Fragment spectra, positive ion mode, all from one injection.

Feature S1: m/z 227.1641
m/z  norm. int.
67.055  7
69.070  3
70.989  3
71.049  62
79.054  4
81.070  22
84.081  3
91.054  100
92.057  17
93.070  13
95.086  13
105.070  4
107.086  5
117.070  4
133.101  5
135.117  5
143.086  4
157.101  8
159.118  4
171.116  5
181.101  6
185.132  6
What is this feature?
Likely formula C13H22O3 ([M+H]+, ion C13H23O3+). Eluted at 304 s.

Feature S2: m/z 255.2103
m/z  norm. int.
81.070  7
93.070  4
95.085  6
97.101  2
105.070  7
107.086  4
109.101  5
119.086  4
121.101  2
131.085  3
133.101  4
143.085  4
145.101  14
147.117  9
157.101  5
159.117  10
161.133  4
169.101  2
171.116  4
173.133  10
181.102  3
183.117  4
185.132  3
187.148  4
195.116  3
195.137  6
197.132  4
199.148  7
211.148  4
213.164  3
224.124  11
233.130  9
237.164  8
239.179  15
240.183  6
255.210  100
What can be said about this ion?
The ion is C19H27+. Eluted at 298 s.
Chance of each structure: Androsterone, CC12CCC3C(CCC4CC(O)CCC43C)C1CCC2=O as [M+H-2H2O]+ (0.17) | CC12CCCC1C1=CC=C3C=CCCC3(C)C1CC2 as [M+H]+ (0.16) | something else (0.67)

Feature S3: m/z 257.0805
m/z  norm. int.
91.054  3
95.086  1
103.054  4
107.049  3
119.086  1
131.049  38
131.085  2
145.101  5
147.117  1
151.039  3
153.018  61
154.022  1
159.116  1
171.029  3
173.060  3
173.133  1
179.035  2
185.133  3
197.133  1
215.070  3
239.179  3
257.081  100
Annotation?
Putatively Pinocembrin (C15H12O4, [M+H]+): c12c(O)cc(O)cc1OC(c1ccccc1)CC2=O. Eluted at 303 s.

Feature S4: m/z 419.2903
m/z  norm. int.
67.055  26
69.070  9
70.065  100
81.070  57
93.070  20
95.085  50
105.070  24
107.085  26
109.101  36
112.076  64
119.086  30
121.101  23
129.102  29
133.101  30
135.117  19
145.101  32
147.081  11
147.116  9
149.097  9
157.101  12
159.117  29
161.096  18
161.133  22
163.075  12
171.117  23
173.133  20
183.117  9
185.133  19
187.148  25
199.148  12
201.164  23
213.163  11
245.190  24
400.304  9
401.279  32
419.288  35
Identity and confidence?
Level 4: C24H39N2O4+. Eluted at 305 s.

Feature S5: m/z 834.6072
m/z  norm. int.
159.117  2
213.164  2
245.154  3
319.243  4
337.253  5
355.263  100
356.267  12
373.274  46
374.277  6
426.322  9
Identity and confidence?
The ion is C48H84NO10+. Eluted at 298 s.

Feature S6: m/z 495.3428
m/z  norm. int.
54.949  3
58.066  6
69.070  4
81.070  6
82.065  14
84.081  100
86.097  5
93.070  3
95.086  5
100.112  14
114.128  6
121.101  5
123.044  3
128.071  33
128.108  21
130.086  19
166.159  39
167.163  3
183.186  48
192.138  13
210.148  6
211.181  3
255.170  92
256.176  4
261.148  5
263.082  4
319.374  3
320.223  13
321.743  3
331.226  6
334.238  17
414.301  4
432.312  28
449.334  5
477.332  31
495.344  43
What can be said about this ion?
The ion is C27H47N2O6+. Likely class: Carboxylic acids and derivatives. Eluted at 304 s.

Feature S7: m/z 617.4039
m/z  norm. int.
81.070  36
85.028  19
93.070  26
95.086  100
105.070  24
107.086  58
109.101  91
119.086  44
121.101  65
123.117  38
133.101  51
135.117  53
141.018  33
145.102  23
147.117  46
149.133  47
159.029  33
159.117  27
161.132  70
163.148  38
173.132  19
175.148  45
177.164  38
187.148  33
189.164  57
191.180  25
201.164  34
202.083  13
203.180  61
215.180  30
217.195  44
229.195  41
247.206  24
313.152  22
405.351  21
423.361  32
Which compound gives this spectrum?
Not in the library, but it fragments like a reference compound (CC(=O)OCC1(C)C(OC(C)=O)CCC2(C)CC3CCC4C(=CC(=O)C5C(C)(C)C(OC(C)=O)CCC45C)CC3(C)CC21) offset by +18.0106 = +H2O. Ion formula C36H57O8+. Likely change: water added: a hydrated form, or a less dehydrated ion of the same compound. Eluted at 306 s.

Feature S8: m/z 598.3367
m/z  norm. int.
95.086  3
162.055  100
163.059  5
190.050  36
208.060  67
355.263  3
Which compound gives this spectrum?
Unknown. Eluted at 314 s.

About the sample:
Source: Homo sapiens
Mass spectrometer: Q Exactive
Study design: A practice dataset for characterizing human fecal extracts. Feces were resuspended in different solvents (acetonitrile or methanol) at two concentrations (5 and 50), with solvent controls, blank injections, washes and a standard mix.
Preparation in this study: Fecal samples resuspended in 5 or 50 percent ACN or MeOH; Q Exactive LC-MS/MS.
Material: feces
Extract: 50% methanol
Data set: Fecal characterization test dataset
Tags: feces
